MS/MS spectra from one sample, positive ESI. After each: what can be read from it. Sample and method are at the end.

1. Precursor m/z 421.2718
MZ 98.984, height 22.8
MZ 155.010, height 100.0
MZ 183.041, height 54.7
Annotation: Ion formula C21H42O6P+; adduct and structure open. This ion alone may not settle the call. Estimated probability 0.94. Retention time: 7.8 min.
Peaks: 98.984 H4O4P+; 155.010 C3H8O5P+; 183.041 C5H12O5P+

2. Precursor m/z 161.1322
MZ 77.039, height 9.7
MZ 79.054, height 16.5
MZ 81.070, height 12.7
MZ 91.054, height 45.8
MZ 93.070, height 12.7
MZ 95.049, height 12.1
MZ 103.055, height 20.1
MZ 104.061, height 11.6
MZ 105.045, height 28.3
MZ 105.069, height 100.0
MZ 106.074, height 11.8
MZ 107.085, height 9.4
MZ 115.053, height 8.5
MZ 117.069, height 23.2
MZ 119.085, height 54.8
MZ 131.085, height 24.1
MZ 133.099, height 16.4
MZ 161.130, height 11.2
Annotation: Ion formula C12H17+; adduct and structure open. Estimated probability 0.99. Retention time: 8.0 min.
Peaks: 77.039 C6H5+; 79.054 C6H7+; 81.070 C6H9+; 91.054 C7H7+; 93.070 C7H9+; 105.069 C8H9+; 107.085 C8H11+; 117.069 C9H9+; 119.085 C9H11+; 131.085 C10H11+
Possible structures for C12H18O [M+H-H2O]+ (probability): 19% 1-ethenyl-2-methyl-5-prop-1-en-2-ylcyclohex-2-en-1-ol, C=CC1(O)CC(C(=C)C)CC=C1C; 81% other

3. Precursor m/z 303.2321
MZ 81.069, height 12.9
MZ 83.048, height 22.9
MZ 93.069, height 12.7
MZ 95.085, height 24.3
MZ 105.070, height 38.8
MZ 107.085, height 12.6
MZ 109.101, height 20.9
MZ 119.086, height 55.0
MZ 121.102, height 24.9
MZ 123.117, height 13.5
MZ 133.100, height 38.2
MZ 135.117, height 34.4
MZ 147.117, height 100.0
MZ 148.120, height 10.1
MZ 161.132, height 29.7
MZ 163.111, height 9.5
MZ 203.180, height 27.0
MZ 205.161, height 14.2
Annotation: Ion formula C20H31O2+; adduct and structure open. Estimated probability 1.00. Retention time: 8.1 min.
Peaks: 81.069 C6H9+; 83.048 C5H7O+; 93.069 C7H9+; 95.085 C7H11+; 105.070 C8H9+; 107.085 C8H11+; 109.101 C8H13+; 119.086 C9H11+; 123.117 C9H15+; 133.100 C10H13+; 135.117 C10H15+; 147.117 C11H15+; 161.132 C12H17+; 163.111 C11H15O+

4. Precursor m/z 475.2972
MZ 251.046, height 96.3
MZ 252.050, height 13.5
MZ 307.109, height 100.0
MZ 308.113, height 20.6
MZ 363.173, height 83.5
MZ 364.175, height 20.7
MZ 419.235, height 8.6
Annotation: Likely formula C28H43O4P ([M+H]+, ion C28H44O4P+). Likely class: Organic phosphoric acids and derivatives. Estimated probability 0.90. Retention time: 8.2 min.
Peaks: 251.046 C12H12O4P+; 307.109 C16H20O4P+; 363.173 C20H28O4P+; 419.235 C24H36O4P+
Possible structures for C28H43O4P [M+H]+ (probability): 30% bis(2,4-ditert-butylphenyl) hydrogen phosphate, CC(C)(C)c1ccc(OP(=O)(O)Oc2ccc(C(C)(C)C)cc2C(C)(C)C)c(C(C)(C)C)c1; 7% bis(2,6-ditert-butylphenyl) hydrogen phosphate, CC(C)(C)c1cccc(C(C)(C)C)c1OP(=O)(O)Oc1c(C(C)(C)C)cccc1C(C)(C)C; 4% CC(C)(C)CC(C)(C)c1ccc(OP(=O)(O)Oc2ccc(C(C)(C)CC(C)(C)C)cc2)cc1; 3% bis(3,5-ditert-butylphenyl) hydrogen phosphate, CC(C)(C)c1cc(OP(=O)(O)Oc2cc(C(C)(C)C)cc(C(C)(C)C)c2)cc(C(C)(C)C)c1; 56% other

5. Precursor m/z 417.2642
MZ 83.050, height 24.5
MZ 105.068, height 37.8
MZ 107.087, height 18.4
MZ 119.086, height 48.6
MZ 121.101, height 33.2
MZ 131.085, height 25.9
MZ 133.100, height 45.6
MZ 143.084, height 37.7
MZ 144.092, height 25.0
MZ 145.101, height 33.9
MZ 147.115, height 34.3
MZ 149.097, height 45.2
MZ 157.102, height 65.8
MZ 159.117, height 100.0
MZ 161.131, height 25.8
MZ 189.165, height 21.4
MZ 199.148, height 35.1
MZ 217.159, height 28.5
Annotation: Ion formula C25H37O5+; adduct and structure open. Estimated probability 0.97. Retention time: 8.3 min.
Peaks: 83.050 C5H7O+; 119.086 C9H11+; 121.101 C9H13+; 131.085 C10H11+; 133.100 C10H13+; 145.101 C11H13+; 149.097 C10H13O+; 157.102 C12H13+; 159.117 C12H15+; 199.148 C15H19+; 217.159 C15H21O+

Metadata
Source given for the study: food metagenome
MS platform: maXis
Method: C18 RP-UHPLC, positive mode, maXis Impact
Material: Carrot_juice
Extract: ethanol
Project: GFOP - Food - Plate8 normalLQ
Tags: Global FoodOmics, GFOP, food, beverage, liquid, metabolome
